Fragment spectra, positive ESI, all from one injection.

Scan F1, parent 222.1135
vs (> 50 %): 110.059 [C6H8NO+ (loss of C6H8O2)] 138.054 [C7H8NO2+ (loss of C5H8O)]. s (15–50 %): 94.063 113.059 [C6H9O2+ (loss of C6H7NO)] 145.088 [C10H11N+•] 148.111 [C10H14N+ (loss of C2H2O3)] 194.117 [C11H16NO2+ (loss of CO)]. m (4–15 %): 71.049 [C4H7O+ (loss of C8H9NO2)] 82.065 [C5H8N+ (loss of C7H8O3)] 108.080 [C7H10N+ (loss of C5H6O3)] 146.060 [C9H8NO+ (loss of C3H8O2)] 162.972 176.106 [C11H14NO+ (loss of CH2O2)] 222.110 [precursor].
Ion C12H16NO3+, likely [M+H]+ of C12H15NO3; structure open. tR 4.0 min.

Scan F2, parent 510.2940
vs (> 50 %): 70.064 [C4H8N+]. s (15–50 %): 127.086 [C6H11N2O+] 155.080 [C7H11N2O2+] 172.107 [C7H14N3O2+] 229.154 [C11H21N2O3+] 286.178 [C18H24NO2+] 351.202 464.284 [C23H38N5O5+ (loss of CH2O2)]. m (4–15 %): 173.092 183.148 [C10H19N2O+] 197.041 243.169 [C12H23N2O3+] 292.115 [C15H18NO5+] 427.728.
Ion C24H40N5O7+, likely [M+H]+ of C24H39N5O7; structure open. Class: Polypeptides. tR 3.7 min.

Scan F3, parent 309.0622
vs (> 50 %): 83.012 [C4H3O2+]. s (15–50 %): 43.017 [C2H3O+] 53.038 [C4H5+] 55.053 68.996 [C3HO2+] 71.012 [C3H3O2+] 95.049 [C6H7O+] 119.047 123.007 133.064 [C9H9O+ (loss of C5H4O7)] 153.017 [C7H5O4+ (loss of C7H8O4)] 161.060 181.010 189.054 [C11H9O3+ (loss of C3H4O5)].
Ion C14H13O8+, likely [M+H]+ of C14H12O8; structure open. tR 2.9 min.

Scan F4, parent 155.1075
vs (> 50 %): 95.084 [C7H11+ (loss of C2H4O2)] 109.100 [C8H13+ (loss of CH2O2)]. m (4–15 %): 67.051 71.049 [C4H7O+ (loss of C5H8O)] 95.855 99.045 111.010 113.942 126.963. w (≤ 4 %): 69.034.
Ion C9H15O2+, likely [M+H]+ of C9H14O2; structure open. tR 3.9 min.
Candidates for C9H14O2 [M+H]+, with the chance of each: 5-pentyl-3H-furan-2-one, CCCCCC1=CCC(=O)O1 0.28; 4-(2-methylbutan-2-yl)-3H-furan-2-one, CCC(C)(C)C1=COC(=O)C1 0.06; other 0.66

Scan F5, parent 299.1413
vs (> 50 %): 267.112 [C16H15N2O2+ (loss of CH4O)]. s (15–50 %): 211.086 223.085 [C14H11N2O+ (loss of C3H8O2)] 249.102. m (4–15 %): 84.043 115.074 [C6H11O2+ (loss of C11H8N2O)] 168.063 199.052 208.098. w (≤ 4 %): 57.069 157.049 169.074 195.054 221.106.
Ion C17H19N2O3+, likely [M+H]+ of C17H18N2O3; structure open. Class: Harmala alkaloids. tR 3.5 min.

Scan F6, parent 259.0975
vs (> 50 %): 128.061 [C10H8+•] 143.085 [C11H11+ (loss of C4H4O4)]. s (15–50 %): 142.078 [C11H10+•] 171.080 [C12H11O+ (loss of C3H4O3)] 213.091 241.084 [C15H13O3+ (loss of H2O)]. m (4–15 %): 55.052 72.080 102.044 127.053 [C10H7+ (loss of C5H8O4)] 172.088 196.089 198.064 231.100 [C14H15O3+ (loss of CO)].
Ion formula C15H15O4+; adduct and structure open. tR 3.1 min.
Candidates for C15H14O4 [M+H]+, with the chance of each: 3-(hydroxymethyl)-2,5,9-trimethylfuro[3,2-g]chromen-7-one, Cc1oc2c(C)c3oc(=O)cc(C)c3cc2c1CO 0.17; other 0.83

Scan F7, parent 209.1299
vs (> 50 %): 86.096 [C5H12N+ (loss of C6H5NO2)] 181.132 [C10H17N2O+ (loss of CO)]. s (15–50 %): 42.033 [C2H4N+ (loss of C9H13NO2)] 68.049 [C4H6N+ (loss of C7H11NO2)] 153.137 [C9H17N2+ (loss of C2O2)] 156.009. m (4–15 %): 69.051 70.064 [C4H8N+ (loss of C7H9NO2)] 124.113 149.903 181.047 191.035 191.143. w (≤ 4 %): 165.812.
Ion formula C11H17N2O2+; adduct and structure open. tR 4.4 min.

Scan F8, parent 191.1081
vs (> 50 %): 135.044 [C8H7O2+ (loss of C4H8)] 149.059 [C9H9O2+ (loss of C3H6)]. s (15–50 %): 77.038 [C6H5+ (loss of C6H10O2)] 79.053 [C6H7+ (loss of C6H8O2)] 107.048 [C7H7O+ (loss of C5H8O)] 191.106 [precursor]. m (4–15 %): 43.017 [C2H3O+ (loss of C10H12O)] 91.053 [C7H7+ (loss of C5H8O2)] 117.069 [C9H9+ (loss of C3H6O2)] 121.064 [C8H9O+ (loss of C4H6O)] 137.059 [C8H9O2+ (loss of C4H6)] 145.101 [C11H13+ (loss of CH2O2)] 149.096 [C10H13O+ (loss of C2H2O)] 173.095 [C12H13O+ (loss of H2O)].
Ion formula C12H15O2+; adduct and structure open. tR 4.5 min.

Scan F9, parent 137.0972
vs (> 50 %): 79.053 [C6H7+ (loss of C3H6O)] 91.053 [C7H7+ (loss of C2H6O)] 109.099. s (15–50 %): 41.037 69.033 [C4H5O+ (loss of C5H8)] 81.936 93.068 [C7H9+ (loss of C2H4O)] 118.919. m (4–15 %): 43.015 68.092 70.912 109.113. w (≤ 4 %): 79.076.
Ion formula C9H13O+; adduct and structure open. tR 3.9 min.

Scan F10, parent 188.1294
vs (> 50 %): 170.117 [C9H16NO2+ (loss of H2O)]. s (15–50 %): 100.038 [C4H6NO2+ (loss of C5H12O)] 102.055 [C4H8NO2+ (loss of C5H10O)]. m (4–15 %): 71.084 [C5H11+ (loss of C4H7NO3)] 88.112 [C5H14N+ (loss of C4H4O3)] 96.080 [C6H10N+ (loss of C3H8O3)] 100.074 [C5H10NO+ (loss of C4H8O2)] 101.024 170.099. w (≤ 4 %): 98.062 136.930.
Ion C9H18NO3+, likely [M+H]+ of C9H17NO3; structure open. Class: Fatty Acyls. tR 3.3 min.
Candidates for C9H17NO3 [M+H]+, with the chance of each: 4-oxo-4-(pentylamino)butanoic acid, CCCCCNC(=O)CCC(=O)O 0.41; other 0.59

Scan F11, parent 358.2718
vs (> 50 %): 174.148 [C9H20NO2+ (loss of C9H16N2O2)]. s (15–50 %): 157.133 [C8H17N2O+] 185.129. m (4–15 %): 86.095 [C5H12N+] 119.083 144.079 [C10H10N+] 245.186 251.101 287.235 288.141 298.209 [C15H28N3O3+ (loss of C3H8O)] 299.200 305.099 341.667.
Ion C18H36N3O4+, likely [M+H]+ of C18H35N3O4; structure open. Class: Polypeptides. tR 4.3 min.

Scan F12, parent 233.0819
vs (> 50 %): 191.070 [C11H11O3+ (loss of C2H2O)]. s (15–50 %): 233.080 [precursor]. m (4–15 %): 43.017 [C2H3O+ (loss of C11H10O3)]. w (≤ 4 %): 107.084 151.039 182.971.
Ion C13H13O4+, likely [M+H]+ of C13H12O4; structure open. tR 3.6 min.
Candidates for C13H12O4 [M+H]+, with the chance of each: Aloesone, CC(=O)Cc1cc(=O)c2c(C)cc(O)cc2o1 0.22; 2-acetonyl-5-hydroxy-7-methyl chromone, CC(=O)Cc1cc(=O)c2c(O)cc(C)cc2o1 0.06; other 0.72

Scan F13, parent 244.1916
vs (> 50 %): 71.049 [C4H7O+ (loss of C9H19NO2)] 83.085 [C6H11+ (loss of C7H15NO3)] 121.099 [C9H13+ (loss of C4H13NO3)] 163.148 180.174 [C12H22N+ (loss of CH2O2 + H2O)]. s (15–50 %): 55.055 [C4H7+ (loss of C9H19NO3)] 57.032 58.064 [C3H8N+ (loss of C10H18O3)] 81.069 [C6H9+ (loss of C7H17NO3)] 93.068 [C7H9+ (loss of C6H17NO3)] 95.084 [C7H11+ (loss of C6H15NO3)] 97.100 [C7H13+ (loss of C6H13NO3)] 107.084 [C8H11+ (loss of C5H15NO3)] 173.132 [C13H17+ (loss of H9NO3)].
Ion C13H26NO3+, likely [M+H]+ of C13H25NO3; structure open. Class: Fatty Acyls. tR 4.7 min.
Candidates for C13H25NO3 [M+H]+, with the chance of each: 13-amino-13-oxotridecanoic acid, NC(=O)CCCCCCCCCCCC(=O)O (in silico) 0.19; other 0.81

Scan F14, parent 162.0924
vs (> 50 %): 77.038 [C6H5+ (loss of C4H7NO)] 90.045 [C7H6+•] 91.053 [C7H7+ (loss of C3H5NO)] 115.053 [C9H7+ (loss of CH5NO)] 143.072 [C10H9N+•]. s (15–50 %): 56.964 65.038 [C5H5+ (loss of C5H7NO)] 75.022 105.068 [C8H9+ (loss of C2H3NO)] 117.056 126.046 [C10H6+•] 128.048 [C9H6N+ (loss of CH6O)] 130.063. m (4–15 %): 142.062.
Ion C10H12NO+, likely [M+H]+ of C10H11NO; structure open. tR 3.9 min.
Candidates for C10H11NO [M+H]+, with the chance of each: Indole-3-ethanol, OCCc1c[nH]c2ccccc12 0.44; other 0.56

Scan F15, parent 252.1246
vs (> 50 %): 122.095 [C8H12N+ (loss of C5H6O4)] 206.117 [C12H16NO2+ (loss of CH2O2)]. s (15–50 %): 85.028 [C4H5O2+ (loss of C9H13NO2)] 105.069 [C8H9+ (loss of C5H9NO4)] 252.122 [precursor]. m (4–15 %): 56.964 86.060 [C4H8NO+ (loss of C9H10O3)] 130.047 188.109 208.959 217.120 234.076 234.146. w (≤ 4 %): 211.143.
Ion C13H18NO4+, likely [M+H]+ of C13H17NO4; structure open. tR 3.3 min.
Candidates for C13H17NO4 [M+H]+, with the chance of each: O=C(CCC(O)C(=O)O)NCCc1ccccc1 (in silico) 0.15; other 0.85

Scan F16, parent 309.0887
vs (> 50 %): 205.075 [C14H9N2+ (loss of C3H4O4)] 206.083 [C14H10N2+•]. s (15–50 %): 180.081 193.076 [C13H9N2+ (loss of C4H4O4)] 207.090 [C14H11N2+ (loss of C3H2O4)] 217.076 [C15H9N2+ (loss of C2H4O4)] 263.081. m (4–15 %): 177.056 [C13H7N+•] 204.067 [C14H8N2+•] 216.068 [C15H8N2+•] 221.071 [C14H9N2O+ (loss of C3H4O3)] 233.068 [C15H9N2O+ (loss of C2H4O3)] 234.078 235.088.
Ion C17H13N2O4+, likely [M+H]+ of C17H12N2O4; structure open. tR 4.3 min.
Candidates for C17H12N2O4 [M+H]+, with the chance of each: Flazin, O=C(O)c1cc2c([nH]c3ccccc32)c(-c2ccc(CO)o2)n1 0.47; O=C1c2ccncc2-c2[nH]c(=O)c3cc(CO)c(CO)cc3c21 0.08; O=C1c2ncccc2-c2[nH]c(=O)c3cc(CO)c(CO)cc3c21 0.07; O=C1c2cnccc2-c2[nH]c(=O)c3cc(CO)c(CO)cc3c21 0.06; Cc1c(C(=O)O)cc2n(c1=O)C(O)c1cc3ccccc3nc1-2 (in silico) 0.03; other 0.29

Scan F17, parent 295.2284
vs (> 50 %): 277.216 [C18H29O2+ (loss of H2O)]. s (15–50 %): 81.069 [C6H9+] 85.066 121.100 [C9H13+ (loss of C9H18O3)] 135.116 [C10H15+ (loss of C8H16O3)] 147.115 151.111 [C10H15O+ (loss of C8H16O2)] 161.132 [C12H17+ (loss of C6H14O3)] 179.143 [C12H19O+ (loss of C6H12O2)]. m (4–15 %): 55.053 [C4H7+] 99.080 [C6H11O+ (loss of C12H20O2)] 190.048 193.120 [C12H17O2+ (loss of C6H14O)] 221.152 [C14H21O2+ (loss of C4H10O)].
Ion formula C18H31O3+; adduct and structure open. tR 4.9 min.

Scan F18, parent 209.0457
vs (> 50 %): 65.038 [C5H5+ (loss of C5H4O5)] 93.032 [C6H5O+ (loss of C4H4O4)] 135.044 [C8H7O2+ (loss of C2H2O3)]. s (15–50 %): 77.038 [C6H5+ (loss of C4H4O5)] 107.048 [C7H7O+ (loss of C3H2O4)] 163.038 [C9H7O3+ (loss of CH2O2)]. m (4–15 %): 70.063 79.054 [C6H7+ (loss of C4H2O5)] 111.045 135.902 139.038 [C7H7O3+ (loss of C3H2O2)] 181.135 189.016 191.035.
Ion C10H9O5+, likely [M+H]+ of C10H8O5; structure open. tR 3.1 min.
Candidates, with the chance of each: Chorismic acid, C=C(OC1C=C(C(=O)O)C=CC1O)C(=O)O as [M+H-H2O]+ 0.13; O=c1oc(CO)cc2cc(O)cc(O)c12 as [M+H]+ 0.05; other 0.82

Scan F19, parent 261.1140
vs (> 50 %): 243.101 [C15H15O3+ (loss of H2O)] 261.112 [precursor]. s (15–50 %): 173.096 [C12H13O+ (loss of C3H4O3)] 215.106 [C14H15O2+ (loss of CH2O2)]. m (4–15 %): 145.100 197.095 [C14H13O+ (loss of CH2O2 + H2O)]. w (≤ 4 %): 105.069 [C8H9+ (loss of C7H8O4)] 191.106 203.070 225.090 [C15H13O2+ (loss of 2 H2O)].
Formula C15H16O4, ion [M+H]+. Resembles 8,9-epoxy-14-oxo-germacra-1,10E,4,5Z,7,11-trienolide (C=C1C(=O)OC2C=C(C)CCC=C(C=O)C3OC3C12) but not peak for peak; possibly an isomer. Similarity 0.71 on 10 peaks. tR 4.9 min.

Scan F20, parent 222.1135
vs (> 50 %): 77.039 [C6H5+ (loss of C6H11NO3)] 105.069 [C8H9+ (loss of C4H7NO3)]. s (15–50 %): 79.006 79.053 [C6H7+ (loss of C6H9NO3)] 103.052. m (4–15 %): 40.969 44.012 [CH2NO+ (loss of C11H14O2)] 45.033 [C2H5O+ (loss of C10H11NO2)] 60.985 91.052 101.038 [C8H5+ (loss of C4H11NO3)] 120.883. w (≤ 4 %): 55.933.
Ion formula C12H16NO3+; adduct and structure open. tR 3.6 min.

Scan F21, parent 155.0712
vs (> 50 %): 81.069 [C6H9+ (loss of C2H2O3)] 85.028 [C4H5O2+ (loss of C4H6O)] 137.060. s (15–50 %): 43.053 [C3H7+ (loss of C5H4O3)] 55.052 57.033 [C3H5O+ (loss of C5H6O2)] 71.049 [C4H7O+ (loss of C4H4O2)] 85.063 [C5H9O+ (loss of C3H2O2)] 91.053 [C7H7+ (loss of CH2O2 + H2O)] 97.065 [C6H9O+ (loss of C2H2O2)] 109.063 [C7H9O+ (loss of CH2O2)] 113.022 [C5H5O3+ (loss of C3H6)] 155.070 [precursor]. m (4–15 %): 43.016.
Ion formula C8H11O3+; adduct and structure open. tR 3.2 min.

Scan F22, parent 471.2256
vs (> 50 %): 70.064 116.070 [C5H10NO2+] 120.080 [C8H10N+] 263.138 [C14H19N2O3+]. s (15–50 %): 181.096 [C9H13N2O2+] 209.091 [C10H13N2O3+]. m (4–15 %): 102.054 [C4H8NO2+] 166.048 [C8H8NO3+] 217.134 307.068 333.154 [C16H21N4O4+ (loss of C8H10O2)] 407.083 471.223 [precursor]. w (≤ 4 %): 311.160.
Ion C24H31N4O6+, likely [M+H]+ of C24H30N4O6; structure open. Class: Polypeptides. tR 3.4 min.
Candidates, with the chance of each: O=C1CCC(C(=O)N2CCCC2C(=O)NC(Cc2ccccc2)C(=O)N2CCCC2C(=O)O)N1 as [M+H]+ (in silico) 0.07; O=C1CCC(C(=O)N2CCCC2C(=O)N2CCCC2C(=O)NC(Cc2ccccc2)C(=O)O)N1 as [M+H]+ (in silico) 0.05; NC(CCC(=O)O)C(=O)N1CCCC1C(=O)NC(Cc1ccccc1)C(=O)N1CCCC1C(=O)O as [M+H-H2O]+ (in silico) 0.03; other 0.85

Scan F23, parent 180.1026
vs (> 50 %): 69.033 [C4H5O+ (loss of C6H9NO)] 112.075 [C6H10NO+ (loss of C4H4O)] 120.080 [C8H10N+ (loss of C2H4O2)] 162.091 [C10H12NO+ (loss of H2O)]. s (15–50 %): 41.037 [C3H5+ (loss of C7H9NO2)] 42.033 [C2H4N+ (loss of C8H10O2)] 43.053 [C3H7+ (loss of C7H7NO2)] 67.054 [C5H7+ (loss of C5H7NO2)] 71.048 [C4H7O+ (loss of C6H7NO)] 81.069 [C6H9+ (loss of C4H5NO2)] 118.063 138.092. m (4–15 %): 91.054 [C7H7+ (loss of C3H7NO2)] 144.079 [C10H10N+ (loss of 2 H2O)].
Ion C10H14NO2+, likely [M+H]+ of C10H13NO2; structure open. tR 3.2 min.

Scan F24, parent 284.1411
vs (> 50 %): 130.064 [C9H8N+ (loss of C7H10N2O2)] 284.139 [precursor]. m (4–15 %): 125.070 [C6H9N2O+ (loss of C10H9NO)] 132.078 155.079 [C7H11N2O2+ (loss of C9H7N)] 164.015 170.059 [C11H8NO+ (loss of C5H10N2O)] 211.147 220.041. w (≤ 4 %): 118.066.
Level 3: C16H17N3O2 | [M+H]+ | cyclo(L-Trp-L-Pro) or isomer | O=C1NC(Cc2c[nH]c3ccccc23)C(=O)N2CCCC12. (Carboxylic acids and derivatives). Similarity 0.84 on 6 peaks. tR 3.6 min.

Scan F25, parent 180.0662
vs (> 50 %): 139.038 [C7H7O3+ (loss of C2H3N)] 180.065 [precursor]. s (15–50 %): 79.053 [C6H7+ (loss of C3H3NO3)] 93.033 [C6H5O+ (loss of C3H5NO2)] 107.048 [C7H7O+ (loss of C2H3NO2)] 121.028 [C7H5O2+ (loss of C2H5NO)]. m (4–15 %): 65.038 [C5H5+ (loss of C4H5NO3)] 94.064 [C6H8N+ (loss of C3H2O3)] 120.081 120.951 138.963 139.111 149.036. w (≤ 4 %): 45.032.
Best ion formula, uncertain: C9H10NO3+. tR 3.4 min.

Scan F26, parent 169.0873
vs (> 50 %): 57.069 [C4H9+ (loss of C5H4O3)]. s (15–50 %): 85.027 [C4H5O2+ (loss of C5H8O)] 113.023 [C5H5O3+ (loss of C4H8)]. m (4–15 %): 57.034 [C3H5O+ (loss of C6H8O2)] 69.032 81.069 [C6H9+ (loss of C3H4O3)] 91.052 95.085 [C7H11+ (loss of C2H2O3)] 99.007 [C4H3O3+ (loss of C5H10)] 107.083 123.079 [C8H11O+ (loss of CH2O2)]. w (≤ 4 %): 67.052 109.064 113.113.
Ion formula C9H13O3+; adduct and structure open. tR 3.9 min.

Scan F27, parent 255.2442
vs (> 50 %): 114.127 [C7H16N+ (loss of C8H15NO)] 156.137 [C9H18NO+ (loss of C6H13N)] 224.200 [C14H26NO+ (loss of CH5N)]. s (15–50 %): 55.052 68.050 [C4H6N+ (loss of C11H25NO)] 72.079 74.059 [C3H8NO+ (loss of C12H23N)] 100.110 128.068 131.085 [C10H11+ (loss of C5H20N2O)] 213.232 255.241 [precursor]. m (4–15 %): 73.027 107.059.
Ion formula C15H31N2O+; adduct and structure open. tR 2.9 min.

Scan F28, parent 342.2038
vs (> 50 %): 72.080 [C4H10N+] 118.086 [C5H12NO2+] 197.128 [C10H17N2O2+ (loss of C6H11NO3)]. s (15–50 %): 70.065 [C4H8N+] 84.044 [C4H6NO+] 86.096 [C5H12N+] 129.065 [C5H9N2O2+] 229.155 [C14H19N3+•]. m (4–15 %): 69.069 [C5H9+] 169.132 [C9H17N2O+ (loss of C7H11NO4)] 183.146 254.090 264.058. w (≤ 4 %): 231.172.
Ion formula C16H28N3O5+; adduct and structure open. tR 2.9 min.

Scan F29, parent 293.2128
vs (> 50 %): 105.069 [C8H9+ (loss of C10H20O3)] 131.085 [C10H11+ (loss of C8H18O3)] 147.117 [C11H15+ (loss of C7H14O3)] 275.202. s (15–50 %): 81.071 85.063 97.100 [C7H13+ (loss of C11H16O3)] 119.086 [C9H11+ (loss of C9H18O3)] 121.101 173.132 [C13H17+ (loss of C5H12O3)] 181.121 [C11H17O2+ (loss of C7H12O)] 239.181 257.189 [C18H25O+ (loss of 2 H2O)] 293.209 [precursor].
Ion formula C18H29O3+; adduct and structure open. tR 4.8 min.

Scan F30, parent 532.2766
vs (> 50 %): 419.189. s (15–50 %): 322.135. m (4–15 %): 70.064 [C4H8N+] 74.058 98.058 128.034 [C5H6NO3+] 170.058 [C11H8NO+] 219.111 [C12H15N2O2+] 286.140 287.059 318.139 401.173 418.865 532.270 [precursor].
Ion C24H39N5NaO7+, likely [M+Na]+ of C24H39N5O7; structure open. This ion alone may not settle the call. tR 3.7 min.

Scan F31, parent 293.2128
vs (> 50 %): 69.068 [C5H9+] 81.069 [C6H9+]. s (15–50 %): 43.016 67.053 [C5H7+] 79.053 [C6H7+] 105.069 [C8H9+ (loss of C10H20O3)] 109.063 [C7H9O+ (loss of C11H20O2)] 131.084 [C10H11+ (loss of C8H18O3)] 155.170 165.057 197.134 231.065 233.042. m (4–15 %): 257.044.
Ion formula C18H29O3+; adduct and structure open. tR 3.9 min.

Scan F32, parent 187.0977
vs (> 50 %): 57.069 [C4H9+ (loss of C5H6O4)]. s (15–50 %): 41.037 [C3H5+ (loss of C6H10O4)] 57.032 [C3H5O+ (loss of C6H10O3)] 74.096 85.028 [C4H5O2+ (loss of C5H10O2)] 131.163. m (4–15 %): 43.016 58.072 81.069 [C6H9+ (loss of C3H6O4)] 85.064 [C5H9O+ (loss of C4H6O3)] 100.930 105.069 [C8H9+ (loss of CH6O4)] 113.022 [C5H5O3+ (loss of C4H10O)] 130.157.
Ion formula C9H15O4+; adduct and structure open. tR 3.9 min.
Candidates for C9H14O4 [M+H]+, with the chance of each: (2-oxooxolan-3-yl) 2-methylbutanoate, CCC(C)C(=O)OC1CCOC1=O 0.10; other 0.90

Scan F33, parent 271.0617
vs (> 50 %): 91.053 [C7H7+ (loss of C8H4O5)] 153.017 [C7H5O4+ (loss of C8H6O)]. s (15–50 %): 65.038 [C5H5+] 89.036 95.050 110.988 127.053 [C10H7+ (loss of C5H4O5)] 131.048 [C9H7O+ (loss of C6H4O4)] 139.054 [C11H7+ (loss of C4H4O5)] 141.070 145.064 152.060 168.059 169.063 [C12H9O+ (loss of C3H2O4)].
Ion formula C15H11O5+; adduct and structure open. Class: Isoflavonoids. tR 4.7 min.

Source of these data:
Sample origin: Aspergillus christenseniae
Instrument: 6545 Q-TOF LC/MS
Medium: malt extract autolysate agar (Oxoid)
Strain: IBT 22043
Setting: agar plate screening
Title: Production of fungal quinones - problems and prospects MS data
Repository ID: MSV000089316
